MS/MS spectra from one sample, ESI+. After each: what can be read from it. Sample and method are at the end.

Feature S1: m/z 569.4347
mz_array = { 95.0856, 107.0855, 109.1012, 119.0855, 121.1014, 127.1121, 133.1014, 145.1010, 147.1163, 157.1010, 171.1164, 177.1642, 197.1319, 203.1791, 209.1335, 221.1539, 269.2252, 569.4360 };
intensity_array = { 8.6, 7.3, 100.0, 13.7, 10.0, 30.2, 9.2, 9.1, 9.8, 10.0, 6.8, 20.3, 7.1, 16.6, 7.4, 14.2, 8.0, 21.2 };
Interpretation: Ion C40H57O2+, likely [M+H]+ of C40H56O2; structure open. tR 1039 s.
Peaks: m/z 95.0856 C7H11+; m/z 107.0855 C8H11+; m/z 109.1012 C8H13+; m/z 119.0855 C9H11+; m/z 127.1121 C8H15O+; m/z 145.1010 C11H13+; m/z 157.1010 C12H13+; m/z 171.1164 C13H15+; m/z 177.1642 C13H21+; m/z 197.1319 C15H17+; m/z 221.1539 C14H21O2+; m/z 269.2252 C20H29+; m/z 569.4360 C40H57O2+ precursor
Structure candidates for C40H56O2 [M+H]+, most likely first: Zeaxanthin, CC(C=CC=C(C)C=CC1=C(C)CC(O)CC1(C)C)=CC=CC=C(C)C=CC=C(C)C=CC1=C(C)CC(O)CC1(C)C: 0.30; CC(C=CC=C(C)C=CC1=C(C)CCCC1(C)C)=CC=CC=C(C)C=CC=C(C)C1=CC2C(C)(C)CC(O)CC2(C)O1: 0.05; Cryptocapsin, CC(C=CC=C(C)C=CC(=O)C1(C)CC(O)CC1(C)C)=CC=CC=C(C)C=CC=C(C)C=CC1=C(C)CCCC1(C)C: 0.04; something else: 0.61

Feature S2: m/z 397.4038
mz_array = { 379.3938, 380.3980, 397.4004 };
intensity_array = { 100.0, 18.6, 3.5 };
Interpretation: Ion C26H53O2+, likely [M+H]+ of C26H52O2; structure open. tR 1042 s.
Peaks: m/z 379.3938 C26H51O+ loss of H2O; m/z 397.4004 C26H53O2+ precursor
Structure candidates for C26H52O2 [M+H]+, most likely first: CCCCCCCCCCCCCCCCCCCC(=O)CCCCCCO (in silico): 0.07; CCCCCCCCCCCCCCCCCCCC(=O)CC(O)CCCC (in silico): 0.03; something else: 0.90

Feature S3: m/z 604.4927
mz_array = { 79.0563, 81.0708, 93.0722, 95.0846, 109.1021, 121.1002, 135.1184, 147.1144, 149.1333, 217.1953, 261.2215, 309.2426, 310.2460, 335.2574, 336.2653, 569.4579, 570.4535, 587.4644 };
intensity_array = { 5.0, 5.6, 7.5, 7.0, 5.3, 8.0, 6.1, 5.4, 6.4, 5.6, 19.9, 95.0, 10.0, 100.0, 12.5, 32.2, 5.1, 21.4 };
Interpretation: diacylglycerol; DG 16:2_18:3; C37H62O5; [M+NH4]+. Chain lengths come from the fragments; sn-positions and double-bond positions are open. tR 1042 s.
Peaks: m/z 81.0708 C6H9+; m/z 95.0846 C7H11+; m/z 109.1021 C8H13+; m/z 217.1953 C16H25+; m/z 261.2215 C18H29O+; m/z 309.2426 C19H33O3+; m/z 335.2574 C21H35O3+; m/z 336.2653 C21H36O3+•; m/z 569.4579 C37H61O4+ loss of H2O + NH3; m/z 570.4535 C36H60NO4+ loss of CH6O; m/z 587.4644 C37H63O5+ loss of NH3

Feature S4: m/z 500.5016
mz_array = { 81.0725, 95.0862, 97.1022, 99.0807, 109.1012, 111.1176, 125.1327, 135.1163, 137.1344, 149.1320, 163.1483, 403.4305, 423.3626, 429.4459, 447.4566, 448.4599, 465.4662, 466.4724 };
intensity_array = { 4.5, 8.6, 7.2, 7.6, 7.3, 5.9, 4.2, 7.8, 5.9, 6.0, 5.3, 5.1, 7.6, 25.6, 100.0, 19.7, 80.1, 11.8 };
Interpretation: Ion C31H66NO3+, likely [M+NH4]+ of C31H62O3; structure open. tR 1048 s.
Peaks: m/z 95.0862 C7H11+; m/z 99.0807 C6H11O+; m/z 109.1012 C8H13+; m/z 111.1176 C8H15+; m/z 125.1327 C9H17+; m/z 403.4305 C29H55+ loss of C2H11NO3; m/z 429.4459 C31H57+ loss of H9NO3; m/z 447.4566 C31H59O+ loss of 2 H2O + NH3; m/z 465.4662 C31H61O2+ loss of H2O + NH3

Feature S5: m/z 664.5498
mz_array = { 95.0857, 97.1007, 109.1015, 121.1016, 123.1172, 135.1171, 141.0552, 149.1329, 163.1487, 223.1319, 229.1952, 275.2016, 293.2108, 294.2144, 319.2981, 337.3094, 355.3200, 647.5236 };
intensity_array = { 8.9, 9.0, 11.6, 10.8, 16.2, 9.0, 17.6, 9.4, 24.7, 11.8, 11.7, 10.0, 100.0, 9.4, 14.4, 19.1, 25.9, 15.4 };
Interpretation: Ion C40H74NO6+, likely [M+NH4]+ of C40H70O6; structure open. tR 1050 s.
Peaks: m/z 95.0857 C7H11+; m/z 97.1007 C7H13+; m/z 109.1015 C8H13+; m/z 141.0552 C7H9O3+; m/z 223.1319 C13H19O3+; m/z 229.1952 C17H25+; m/z 275.2016 C18H27O2+; m/z 293.2108 C18H29O3+; m/z 319.2981 C22H39O+; m/z 337.3094 C22H41O2+; m/z 355.3200 C22H43O3+; m/z 647.5236 C40H71O6+ loss of NH3

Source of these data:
Source given for the study: eudicotyledons
MS platform: Maxis II q-TOF
Preparation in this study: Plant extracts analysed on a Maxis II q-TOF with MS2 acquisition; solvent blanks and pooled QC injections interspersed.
Project: Various plant parts
Keywords: Euphorbia, LC-MS
